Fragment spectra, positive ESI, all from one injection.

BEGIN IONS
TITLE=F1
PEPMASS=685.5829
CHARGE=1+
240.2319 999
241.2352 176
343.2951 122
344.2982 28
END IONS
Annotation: Composition C38H77N4O6+; not identified further. Estimated probability 0.97. It comes off at 4.3 min.
Ranked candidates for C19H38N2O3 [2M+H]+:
Lauramidopropyl betaine, CCCCCCCCCCCC(=O)NCCC[N+](C)(C)CC(=O)[O-] (0.30)
other (0.70)
Assigned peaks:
240.2319: C15H30NO+
343.2951: C19H39N2O3+

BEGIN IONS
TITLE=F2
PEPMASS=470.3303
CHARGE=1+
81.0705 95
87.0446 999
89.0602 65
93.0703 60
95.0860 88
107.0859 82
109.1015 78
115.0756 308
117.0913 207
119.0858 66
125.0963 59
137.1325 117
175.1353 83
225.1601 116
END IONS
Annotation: C22H48NO9+; most likely C22H44O9 as [M+NH4]+. No structure assigned. Likely class: Organooxygen compounds. Estimated probability 0.90. It comes off at 4.3 min.
Assigned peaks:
81.0705: C6H9+
87.0446: C4H7O2+
89.0602: C4H9O2+
93.0703: C7H9+
95.0860: C7H11+
107.0859: C8H11+
109.1015: C8H13+
115.0756: C6H11O2+
117.0913: C6H13O2+
119.0858: C9H11+
125.0963: C8H13O+
137.1325: C10H17+

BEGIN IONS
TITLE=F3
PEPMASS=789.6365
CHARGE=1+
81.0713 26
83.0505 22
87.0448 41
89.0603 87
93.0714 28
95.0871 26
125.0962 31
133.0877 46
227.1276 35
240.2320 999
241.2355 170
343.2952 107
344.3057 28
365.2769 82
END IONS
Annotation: Not annotated. It comes off at 4.3 min.

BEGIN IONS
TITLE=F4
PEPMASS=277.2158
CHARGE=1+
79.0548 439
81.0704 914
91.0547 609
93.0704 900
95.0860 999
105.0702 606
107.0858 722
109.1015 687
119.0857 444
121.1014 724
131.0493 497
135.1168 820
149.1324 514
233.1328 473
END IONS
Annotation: No annotation. It comes off at 4.4 min.

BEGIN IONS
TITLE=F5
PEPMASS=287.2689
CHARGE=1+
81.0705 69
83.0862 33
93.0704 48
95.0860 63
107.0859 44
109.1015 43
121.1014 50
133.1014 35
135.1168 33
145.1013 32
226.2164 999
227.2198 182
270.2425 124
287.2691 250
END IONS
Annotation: C16H35N2O2+; most likely C16H34N2O2 as [M+H]+. No structure assigned. Estimated probability 0.96. It comes off at 4.4 min.
Ranked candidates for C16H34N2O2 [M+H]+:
N-[2-(2-hydroxyethylamino)ethyl]dodecanamide, CCCCCCCCCCCC(=O)NCCNCCO (0.24)
other (0.76)
Assigned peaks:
81.0705: C6H9+
93.0704: C7H9+
95.0860: C7H11+
107.0859: C8H11+
109.1015: C8H13+
121.1014: C9H13+
226.2164: C14H28NO+ (loss of C2H7NO)
270.2425: C16H32NO2+ (loss of NH3)
287.2691: C16H35N2O2+ precursor

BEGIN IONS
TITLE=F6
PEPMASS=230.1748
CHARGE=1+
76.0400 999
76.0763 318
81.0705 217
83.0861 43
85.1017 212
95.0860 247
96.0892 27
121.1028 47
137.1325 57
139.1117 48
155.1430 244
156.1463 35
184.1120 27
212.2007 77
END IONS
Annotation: Formula C12H23NO3, ion [M+H]+. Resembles Gly-C10:0 (N(CC(=O)O)C(=O)CCCCCCCCC) but not peak for peak; possibly an isomer. Class: Carboxylic acids and derivatives. It comes off at 4.4 min.
Assigned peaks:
76.0400: C2H6NO2+
81.0705: C6H9+
85.1017: C6H13+
95.0860: C7H11+
137.1325: C10H17+ (loss of C2H7NO3)
155.1430: C10H19O+ (loss of C2H5NO2)

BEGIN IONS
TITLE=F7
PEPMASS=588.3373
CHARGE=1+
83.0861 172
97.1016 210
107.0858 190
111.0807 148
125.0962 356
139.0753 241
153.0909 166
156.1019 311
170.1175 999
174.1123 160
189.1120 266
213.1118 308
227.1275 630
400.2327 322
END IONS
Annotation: Tentative composition C29H50NO11+. Estimated probability 0.59. It comes off at 4.4 min.
Assigned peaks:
83.0861: C6H11+
97.1016: C7H13+
107.0858: C8H11+
111.0807: C7H11O+
125.0962: C8H13O+
139.0753: C8H11O2+
153.0909: C9H13O2+
156.1019: C8H14NO2+
170.1175: C9H16NO2+
174.1123: C8H16NO3+
189.1120: C9H17O4+
213.1118: C11H17O4+
227.1275: C12H19O4+
400.2327: C20H34NO7+

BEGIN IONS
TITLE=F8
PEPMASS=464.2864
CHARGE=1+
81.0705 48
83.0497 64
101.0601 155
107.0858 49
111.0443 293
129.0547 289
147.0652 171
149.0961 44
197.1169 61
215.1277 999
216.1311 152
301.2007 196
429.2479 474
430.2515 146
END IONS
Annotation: C22H42NO9+; most likely C22H38O9 as [M+NH4]+. No structure assigned. Likely class: Carboxylic acids and derivatives. Estimated probability 0.96. It comes off at 4.4 min.
Assigned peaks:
81.0705: C6H9+
83.0497: C5H7O+
101.0601: C5H9O2+
107.0858: C8H11+
111.0443: C6H7O2+
129.0547: C6H9O3+
147.0652: C6H11O4+
149.0961: C10H13O+
197.1169: C11H17O3+
215.1277: C11H19O4+
301.2007: C16H29O5+
429.2479: C22H37O8+ (loss of H2O + NH3)

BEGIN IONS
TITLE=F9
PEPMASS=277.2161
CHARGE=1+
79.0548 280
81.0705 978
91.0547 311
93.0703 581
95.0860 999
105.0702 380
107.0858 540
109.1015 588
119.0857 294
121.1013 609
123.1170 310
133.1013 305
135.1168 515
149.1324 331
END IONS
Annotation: Unknown. It comes off at 4.5 min.

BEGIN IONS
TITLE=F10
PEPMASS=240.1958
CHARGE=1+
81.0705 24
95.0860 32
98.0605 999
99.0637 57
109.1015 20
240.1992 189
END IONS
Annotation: Composition C14H26NO2+; not identified further. Estimated probability 0.99. It comes off at 4.5 min.
Assigned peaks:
98.0605: C5H8NO+
240.1992: C14H26NO2+ precursor

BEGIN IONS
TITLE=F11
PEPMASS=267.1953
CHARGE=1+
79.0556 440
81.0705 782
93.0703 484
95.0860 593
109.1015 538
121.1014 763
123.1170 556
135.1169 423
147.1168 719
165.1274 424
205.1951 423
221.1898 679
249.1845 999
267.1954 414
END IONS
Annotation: Composition C16H27O3+; not identified further. Estimated probability 1.00. It comes off at 4.5 min.
Assigned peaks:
81.0705: C6H9+
93.0703: C7H9+
95.0860: C7H11+
109.1015: C8H13+
121.1014: C9H13+
123.1170: C9H15+
135.1169: C10H15+
147.1168: C11H15+
165.1274: C11H17O+
205.1951: C15H25+ (loss of CH2O3)
221.1898: C15H25O+ (loss of CH2O2)
249.1845: C16H25O2+ (loss of H2O)
267.1954: C16H27O3+ precursor

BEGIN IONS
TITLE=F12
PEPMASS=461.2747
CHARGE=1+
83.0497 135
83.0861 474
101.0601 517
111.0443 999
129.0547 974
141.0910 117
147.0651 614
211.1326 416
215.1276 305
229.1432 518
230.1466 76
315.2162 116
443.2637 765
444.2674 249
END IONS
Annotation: C23H41O9+; most likely C23H40O9 as [M+H]+. No structure assigned. Estimated probability 0.86. It comes off at 4.6 min.
Assigned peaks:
83.0497: C5H7O+
83.0861: C6H11+
101.0601: C5H9O2+
111.0443: C6H7O2+
129.0547: C6H9O3+
141.0910: C8H13O2+
147.0651: C6H11O4+
211.1326: C12H19O3+
215.1276: C11H19O4+
229.1432: C12H21O4+
315.2162: C17H31O5+
443.2637: C23H39O8+ (loss of H2O)

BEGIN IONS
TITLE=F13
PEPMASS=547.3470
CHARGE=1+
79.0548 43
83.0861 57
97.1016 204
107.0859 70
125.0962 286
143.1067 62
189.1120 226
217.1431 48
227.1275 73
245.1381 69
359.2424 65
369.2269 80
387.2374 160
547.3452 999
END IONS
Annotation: Not annotated. It comes off at 4.7 min.

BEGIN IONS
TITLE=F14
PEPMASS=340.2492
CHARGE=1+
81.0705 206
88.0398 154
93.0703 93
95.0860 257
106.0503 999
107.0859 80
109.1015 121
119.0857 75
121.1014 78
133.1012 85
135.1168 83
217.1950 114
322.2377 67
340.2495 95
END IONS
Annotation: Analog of FA 18:2 amide of serine; mass difference -28.0313, -C2H4. 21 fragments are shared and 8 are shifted. So [M+H]+ of C19H33NO4. Reads as C2H4 fewer (chain two carbons shorter). It comes off at 4.7 min.
Assigned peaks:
81.0705: C6H9+
88.0398: C3H6NO2+
93.0703: C7H9+
95.0860: C7H11+
106.0503: C3H8NO3+
107.0859: C8H11+
109.1015: C8H13+
119.0857: C9H11+
121.1014: C9H13+
135.1168: C10H15+
217.1950: C16H25+
322.2377: C19H32NO3+ (loss of H2O)
340.2495: C19H34NO4+ precursor

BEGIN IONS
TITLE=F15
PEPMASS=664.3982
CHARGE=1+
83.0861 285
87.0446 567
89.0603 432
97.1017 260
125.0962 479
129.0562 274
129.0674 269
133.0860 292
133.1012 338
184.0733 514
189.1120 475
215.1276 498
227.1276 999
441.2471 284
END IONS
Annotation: Level 3: PC 28:7 | C36H58NO8P | [M+H]+. It comes off at 4.8 min.
Assigned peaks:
83.0861: C6H11+
87.0446: C4H7O2+
97.1017: C7H13+
125.0962: C8H13O+
184.0733: C5H15NO4P+
189.1120: C9H17O4+
215.1276: C11H19O4+
227.1276: C12H19O4+

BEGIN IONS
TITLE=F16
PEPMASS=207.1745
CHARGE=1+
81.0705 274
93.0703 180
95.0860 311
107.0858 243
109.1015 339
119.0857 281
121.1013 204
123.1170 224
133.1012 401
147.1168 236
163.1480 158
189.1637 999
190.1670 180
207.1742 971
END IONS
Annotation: Composition C14H23O+; not identified further. Estimated probability 1.00. It comes off at 4.8 min.
Assigned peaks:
81.0705: C6H9+
93.0703: C7H9+
95.0860: C7H11+
107.0858: C8H11+
109.1015: C8H13+ (loss of C6H10O)
119.0857: C9H11+ (loss of C5H12O)
121.1013: C9H13+ (loss of C5H10O)
123.1170: C9H15+ (loss of C5H8O)
147.1168: C11H15+ (loss of C3H8O)
163.1480: C12H19+ (loss of C2H4O)
189.1637: C14H21+ (loss of H2O)
207.1742: C14H23O+ precursor

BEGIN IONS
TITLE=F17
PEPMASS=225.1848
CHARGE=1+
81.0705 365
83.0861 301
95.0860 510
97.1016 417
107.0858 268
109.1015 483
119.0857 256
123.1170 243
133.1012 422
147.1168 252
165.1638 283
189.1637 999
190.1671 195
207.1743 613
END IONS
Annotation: Composition C14H25O2+; not identified further. Estimated probability 1.00. It comes off at 4.8 min.
Assigned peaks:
81.0705: C6H9+
83.0861: C6H11+
95.0860: C7H11+
97.1016: C7H13+
107.0858: C8H11+
109.1015: C8H13+
119.0857: C9H11+
123.1170: C9H15+
147.1168: C11H15+ (loss of C3H10O2)
165.1638: C12H21+ (loss of C2H4O2)
189.1637: C14H21+ (loss of 2 H2O)
207.1743: C14H23O+ (loss of H2O)

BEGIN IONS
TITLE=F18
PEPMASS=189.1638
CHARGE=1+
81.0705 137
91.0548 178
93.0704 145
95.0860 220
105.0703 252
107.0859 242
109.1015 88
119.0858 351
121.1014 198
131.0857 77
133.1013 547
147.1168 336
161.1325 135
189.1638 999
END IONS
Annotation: Composition C14H21+; not identified further. May be an in-source fragment. Estimated probability 1.00. Co-elutes with F16, which gives this ion as a fragment: possibly formed in the source. It comes off at 4.8 min.
Assigned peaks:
81.0705: C6H9+
91.0548: C7H7+ (loss of C7H14)
93.0704: C7H9+ (loss of C7H12)
95.0860: C7H11+ (loss of C7H10)
105.0703: C8H9+ (loss of C6H12)
107.0859: C8H11+ (loss of C6H10)
109.1015: C8H13+ (loss of C6H8)
119.0858: C9H11+ (loss of C5H10)
121.1014: C9H13+ (loss of C5H8)
131.0857: C10H11+ (loss of C4H10)
147.1168: C11H15+ (loss of C3H6)
161.1325: C12H17+ (loss of C2H4)
189.1638: C14H21+ precursor

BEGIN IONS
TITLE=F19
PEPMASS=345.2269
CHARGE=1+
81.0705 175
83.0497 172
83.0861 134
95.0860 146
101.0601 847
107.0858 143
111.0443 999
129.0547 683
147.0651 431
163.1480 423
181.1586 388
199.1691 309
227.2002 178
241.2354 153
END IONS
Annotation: C18H33O6+; most likely C18H32O6 as [M+H]+. No structure assigned. Estimated probability 0.98. It comes off at 4.8 min.
Ranked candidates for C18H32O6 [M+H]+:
O=C(O)CCCCCCCCCCCOC(=O)CCCCC(=O)O (in silico) (0.12)
other (0.88)
Assigned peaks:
81.0705: C6H9+
83.0497: C5H7O+
83.0861: C6H11+
95.0860: C7H11+
101.0601: C5H9O2+
107.0858: C8H11+
111.0443: C6H7O2+
129.0547: C6H9O3+
147.0651: C6H11O4+
163.1480: C12H19+
181.1586: C12H21O+
199.1691: C12H23O2+
227.2002: C14H27O2+

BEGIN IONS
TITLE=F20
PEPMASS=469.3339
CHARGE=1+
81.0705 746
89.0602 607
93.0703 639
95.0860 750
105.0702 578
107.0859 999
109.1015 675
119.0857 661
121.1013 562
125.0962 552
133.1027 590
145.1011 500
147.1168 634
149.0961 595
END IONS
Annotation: [M+H]+ of C30H44O4; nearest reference CC1(C(=O)O)CCC2(C)CCC3(C)C(=C2C1)CC(=O)C1C2(C)CCC(=O)C(C)(C)C2CCC13C, or a close isomer. It comes off at 4.9 min.
Assigned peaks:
81.0705: C6H9+
93.0703: C7H9+
95.0860: C7H11+
105.0702: C8H9+
107.0859: C8H11+
109.1015: C8H13+
119.0857: C9H11+
121.1013: C9H13+
145.1011: C11H13+
147.1168: C11H15+
149.0961: C10H13O+

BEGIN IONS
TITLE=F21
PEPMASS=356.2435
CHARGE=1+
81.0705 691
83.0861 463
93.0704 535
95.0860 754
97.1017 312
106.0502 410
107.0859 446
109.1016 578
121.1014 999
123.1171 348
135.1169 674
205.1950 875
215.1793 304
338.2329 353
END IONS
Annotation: C19H34NO5+; most likely C19H33NO5 as [M+H]+. No structure assigned. Estimated probability 0.82. It comes off at 4.9 min.
Assigned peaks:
81.0705: C6H9+
83.0861: C6H11+
93.0704: C7H9+
95.0860: C7H11+
97.1017: C7H13+
106.0502: C3H8NO3+
107.0859: C8H11+
109.1016: C8H13+
121.1014: C9H13+
123.1171: C9H15+
135.1169: C10H15+
205.1950: C15H25+
215.1793: C16H23+
338.2329: C19H32NO4+ (loss of H2O)

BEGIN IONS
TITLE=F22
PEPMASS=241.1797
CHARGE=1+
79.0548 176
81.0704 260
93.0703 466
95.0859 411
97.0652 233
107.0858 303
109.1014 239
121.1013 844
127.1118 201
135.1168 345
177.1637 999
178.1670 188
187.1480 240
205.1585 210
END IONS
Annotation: Composition C14H25O3+; not identified further. Estimated probability 0.99. It comes off at 4.9 min.
Assigned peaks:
79.0548: C6H7+
81.0704: C6H9+
93.0703: C7H9+
95.0859: C7H11+
97.0652: C6H9O+
107.0858: C8H11+
109.1014: C8H13+
121.1013: C9H13+
127.1118: C8H15O+
135.1168: C10H15+
177.1637: C13H21+ (loss of CH2O2 + H2O)
187.1480: C14H19+ (loss of 3 H2O)
205.1585: C14H21O+ (loss of 2 H2O)

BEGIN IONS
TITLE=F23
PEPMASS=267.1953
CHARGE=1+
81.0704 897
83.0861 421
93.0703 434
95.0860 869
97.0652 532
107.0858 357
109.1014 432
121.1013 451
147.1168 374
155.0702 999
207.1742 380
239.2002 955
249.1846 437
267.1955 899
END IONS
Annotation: Composition C16H27O3+; not identified further. Estimated probability 0.99. It comes off at 5.0 min.
Assigned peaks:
81.0704: C6H9+
83.0861: C6H11+
93.0703: C7H9+
95.0860: C7H11+
97.0652: C6H9O+
107.0858: C8H11+
109.1014: C8H13+
121.1013: C9H13+
147.1168: C11H15+
155.0702: C8H11O3+
207.1742: C14H23O+ (loss of C2H4O2)
239.2002: C15H27O2+ (loss of CO)
249.1846: C16H25O2+ (loss of H2O)
267.1955: C16H27O3+ precursor

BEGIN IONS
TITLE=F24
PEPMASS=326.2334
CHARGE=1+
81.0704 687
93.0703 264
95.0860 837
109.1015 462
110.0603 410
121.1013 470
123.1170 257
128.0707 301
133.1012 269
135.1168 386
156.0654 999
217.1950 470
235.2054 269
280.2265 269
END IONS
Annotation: C18H32NO4+; most likely C18H31NO4 as [M+H]+. No structure assigned. Estimated probability 0.78. It comes off at 5.0 min.
Assigned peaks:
81.0704: C6H9+
93.0703: C7H9+
95.0860: C7H11+
109.1015: C8H13+
110.0603: C6H8NO+
121.1013: C9H13+
123.1170: C9H15+
128.0707: C6H10NO2+
135.1168: C10H15+
156.0654: C7H10NO3+
217.1950: C16H25+
235.2054: C16H27O+ (loss of C2H5NO3)
280.2265: C17H30NO2+ (loss of CH2O2)

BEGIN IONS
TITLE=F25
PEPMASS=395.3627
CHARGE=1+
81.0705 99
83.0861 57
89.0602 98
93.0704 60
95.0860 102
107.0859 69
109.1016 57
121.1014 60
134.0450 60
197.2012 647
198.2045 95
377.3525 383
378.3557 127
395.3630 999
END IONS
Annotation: Tentative composition C24H47N2O2+. Estimated probability 0.83. It comes off at 5.0 min.
Assigned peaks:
81.0705: C6H9+
83.0861: C6H11+
93.0704: C7H9+
95.0860: C7H11+
107.0859: C8H11+
109.1016: C8H13+
121.1014: C9H13+
197.2012: C12H25N2+
377.3525: C24H45N2O+ (loss of H2O)
395.3630: C24H47N2O2+ precursor

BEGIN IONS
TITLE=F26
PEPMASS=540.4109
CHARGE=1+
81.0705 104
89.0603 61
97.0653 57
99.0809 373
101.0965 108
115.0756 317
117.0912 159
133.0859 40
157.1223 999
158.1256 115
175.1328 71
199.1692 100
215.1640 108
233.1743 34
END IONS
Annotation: C27H58NO9+; most likely C27H54O9 as [M+NH4]+. No structure assigned. Likely class: Organooxygen compounds. Estimated probability 0.96. It comes off at 5.1 min.
Ranked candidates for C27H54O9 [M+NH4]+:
C=CCOCC(C)OCC(C)OCC(C)OCC(C)OCC(C)OCC(C)OCC(C)OCC(C)O (in silico) (0.20)
other (0.80)
Assigned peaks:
81.0705: C6H9+
89.0603: C4H9O2+
97.0653: C6H9O+
99.0809: C6H11O+
101.0965: C6H13O+
115.0756: C6H11O2+
117.0912: C6H13O2+
157.1223: C9H17O2+
175.1328: C9H19O3+
199.1692: C12H23O2+
215.1640: C12H23O3+

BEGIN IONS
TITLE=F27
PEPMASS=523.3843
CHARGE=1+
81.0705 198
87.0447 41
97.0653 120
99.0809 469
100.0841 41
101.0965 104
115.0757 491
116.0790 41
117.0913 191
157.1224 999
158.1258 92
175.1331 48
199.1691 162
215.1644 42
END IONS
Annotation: Composition C27H55O9+; not identified further. This ion alone may not settle the call. Estimated probability 0.97. It comes off at 5.1 min.
Assigned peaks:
81.0705: C6H9+
87.0447: C4H7O2+
97.0653: C6H9O+
99.0809: C6H11O+
101.0965: C6H13O+
115.0757: C6H11O2+
117.0913: C6H13O2+
157.1224: C9H17O2+
175.1331: C9H19O3+
199.1691: C12H23O2+
215.1644: C12H23O3+

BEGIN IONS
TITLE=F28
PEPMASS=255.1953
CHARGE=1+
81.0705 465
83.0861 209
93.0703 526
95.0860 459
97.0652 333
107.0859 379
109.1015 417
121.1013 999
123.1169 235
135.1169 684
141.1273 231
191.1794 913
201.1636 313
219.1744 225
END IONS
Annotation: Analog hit: Brassylic acid | O=C(O)CCCCCCCCCCCC(=O)O | [M+H-H2O]+ | delta +28.0313 | +C2H4. 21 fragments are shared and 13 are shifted. That gives C15H27O3+. Suggests C2H4 more (chain two carbons longer, or two methyls). The scaffold is a hypothesis. It comes off at 5.1 min.
Assigned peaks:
81.0705: C6H9+
83.0861: C6H11+
93.0703: C7H9+
95.0860: C7H11+
97.0652: C6H9O+
107.0859: C8H11+
109.1015: C8H13+
121.1013: C9H13+
123.1169: C9H15+
135.1169: C10H15+
191.1794: C14H23+ (loss of CH2O2 + H2O)
201.1636: C15H21+ (loss of 3 H2O)
219.1744: C15H23O+ (loss of 2 H2O)

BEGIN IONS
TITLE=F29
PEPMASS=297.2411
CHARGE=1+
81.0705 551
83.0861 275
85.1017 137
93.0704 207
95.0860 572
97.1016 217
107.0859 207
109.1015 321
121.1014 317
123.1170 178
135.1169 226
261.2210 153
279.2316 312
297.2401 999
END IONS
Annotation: [M+H]+ of C18H32O3. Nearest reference: FA 18:2;O; the fit is partial. Only the carbons, unsaturation and extra oxygens of the chain are known. Belongs to fatty acid. It comes off at 5.2 min.
Assigned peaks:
81.0705: C6H9+
83.0861: C6H11+
85.1017: C6H13+
93.0704: C7H9+
95.0860: C7H11+
97.1016: C7H13+
107.0859: C8H11+
109.1015: C8H13+
121.1014: C9H13+
123.1170: C9H15+
135.1169: C10H15+
261.2210: C18H29O+ (loss of 2 H2O)
279.2316: C18H31O2+ (loss of H2O)
297.2401: C18H33O3+ precursor

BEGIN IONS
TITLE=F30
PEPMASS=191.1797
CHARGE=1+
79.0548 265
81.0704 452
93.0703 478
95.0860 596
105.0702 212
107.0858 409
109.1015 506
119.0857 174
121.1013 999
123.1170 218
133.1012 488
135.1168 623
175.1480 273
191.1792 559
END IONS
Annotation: Composition C14H23+; not identified further. Estimated probability 1.00. May be an in-source fragment of F28. It comes off at 5.2 min.
Assigned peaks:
79.0548: C6H7+
81.0704: C6H9+
93.0703: C7H9+ (loss of C7H14)
95.0860: C7H11+ (loss of C7H12)
105.0702: C8H9+ (loss of C6H14)
107.0858: C8H11+ (loss of C6H12)
109.1015: C8H13+ (loss of C6H10)
119.0857: C9H11+ (loss of C5H12)
121.1013: C9H13+ (loss of C5H10)
123.1170: C9H15+ (loss of C5H8)
135.1168: C10H15+ (loss of C4H8)
175.1480: C13H19+ (loss of CH4)
191.1792: C14H23+ precursor

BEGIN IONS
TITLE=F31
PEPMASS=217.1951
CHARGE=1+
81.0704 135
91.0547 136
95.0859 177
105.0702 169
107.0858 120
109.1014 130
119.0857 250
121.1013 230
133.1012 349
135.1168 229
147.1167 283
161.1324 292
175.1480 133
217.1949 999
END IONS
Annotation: Composition C16H25+; not identified further. Estimated probability 1.00. It comes off at 5.2 min.
Assigned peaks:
81.0704: C6H9+
91.0547: C7H7+
95.0859: C7H11+
105.0702: C8H9+
107.0858: C8H11+
109.1014: C8H13+
119.0857: C9H11+ (loss of C7H14)
121.1013: C9H13+ (loss of C7H12)
135.1168: C10H15+ (loss of C6H10)
147.1167: C11H15+ (loss of C5H10)
161.1324: C12H17+ (loss of C4H8)
175.1480: C13H19+ (loss of C3H6)
217.1949: C16H25+ precursor

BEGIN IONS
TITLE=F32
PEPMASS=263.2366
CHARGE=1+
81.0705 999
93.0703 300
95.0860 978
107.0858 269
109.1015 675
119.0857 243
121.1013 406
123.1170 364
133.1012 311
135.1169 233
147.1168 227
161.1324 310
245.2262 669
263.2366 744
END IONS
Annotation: Composition C18H31O+; not identified further. Likely class: Fatty Acyls. Estimated probability 1.00. It comes off at 5.2 min.
Assigned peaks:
81.0705: C6H9+
93.0703: C7H9+
95.0860: C7H11+
107.0858: C8H11+
109.1015: C8H13+
119.0857: C9H11+
121.1013: C9H13+
123.1170: C9H15+
135.1169: C10H15+
147.1168: C11H15+
161.1324: C12H17+
245.2262: C18H29+ (loss of H2O)
263.2366: C18H31O+ precursor

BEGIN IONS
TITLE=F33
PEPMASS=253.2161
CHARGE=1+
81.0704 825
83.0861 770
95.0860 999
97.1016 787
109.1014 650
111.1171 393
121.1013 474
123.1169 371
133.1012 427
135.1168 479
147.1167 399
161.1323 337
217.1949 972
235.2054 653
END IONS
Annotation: Composition C16H29O2+; not identified further. Likely class: Fatty Acyls. Estimated probability 1.00. It comes off at 5.3 min.
Assigned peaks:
81.0704: C6H9+
83.0861: C6H11+
95.0860: C7H11+
97.1016: C7H13+
109.1014: C8H13+
111.1171: C8H15+
121.1013: C9H13+
123.1169: C9H15+
135.1168: C10H15+
217.1949: C16H25+ (loss of 2 H2O)
235.2054: C16H27O+ (loss of H2O)

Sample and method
Sample origin: Homo sapiens
Mass spectrometer: Q Exactive
Study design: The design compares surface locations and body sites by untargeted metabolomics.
Preparation in this study: Swab extracts analysed by LC-MS/MS on a Q Exactive.
Area: right
Material: skin swab
Title: MS Human habitat Group 3
Keywords: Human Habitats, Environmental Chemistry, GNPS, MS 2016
